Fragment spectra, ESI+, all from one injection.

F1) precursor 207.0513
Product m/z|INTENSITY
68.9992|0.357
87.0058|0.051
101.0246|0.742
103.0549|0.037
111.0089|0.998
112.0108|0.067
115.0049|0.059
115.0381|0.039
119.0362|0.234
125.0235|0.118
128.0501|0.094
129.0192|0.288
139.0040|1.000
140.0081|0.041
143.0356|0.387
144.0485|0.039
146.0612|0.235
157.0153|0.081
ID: Likely formula C7H10O7 ([M+H]+, ion C7H11O7+). (p = 1.00). RT = 28 s.
Peak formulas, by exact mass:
  157.0153 C6H5O5+ (CH6O2 lost)
  143.0356 C6H7O4+ (CH2O2 + H2O lost)
  129.0192 C5H5O4+ (C2H6O3 lost)
  125.0235 C6H5O3+ (CH6O4 lost)
  111.0089 C5H3O3+ (C2H8O4 lost)
  101.0246 C4H5O3+
Chance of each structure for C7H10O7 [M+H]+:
  37% 2-hydroxy-2-(2-methoxy-2-oxoethyl)butanedioic acid, COC(=O)CC(O)(CC(=O)O)C(=O)O
  6% 3-Hydroxy-3-(methoxycarbonyl)pentanedioic acid, COC(=O)C(O)(CC(=O)O)CC(=O)O
  57% other

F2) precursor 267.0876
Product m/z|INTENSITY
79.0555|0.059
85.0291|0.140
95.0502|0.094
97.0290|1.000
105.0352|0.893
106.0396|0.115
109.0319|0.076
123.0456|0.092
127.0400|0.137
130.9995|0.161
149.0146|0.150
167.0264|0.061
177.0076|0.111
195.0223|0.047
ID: Composition C13H15O6+; not identified further. (p = 1.00). RT = 92 s.
Peak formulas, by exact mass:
  130.9995 C4H3O5+
  127.0400 C6H7O3+
  123.0456 C7H7O2+
  105.0352 C7H5O+
  97.0290 C5H5O2+
  95.0502 C6H7O+
  85.0291 C4H5O2+
  79.0555 C6H7+

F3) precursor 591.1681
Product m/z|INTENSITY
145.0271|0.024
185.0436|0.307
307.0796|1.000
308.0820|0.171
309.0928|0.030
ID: Composition C26H32NaO14+; not identified further. (p = 0.96). RT = 130 s.
Peak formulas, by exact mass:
  185.0436 C6H10NaO5+

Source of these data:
Source given for the study: food metagenome
Acquired on: maXis
Extract: ethanol-water (19:1)
Method: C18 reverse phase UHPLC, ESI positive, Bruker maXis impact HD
Food category: food_source_plant
Material: Marmalade_all_flavors
Setting: solid material, frozen
Dataset: GFOP - Food - Beverage - Data set 1
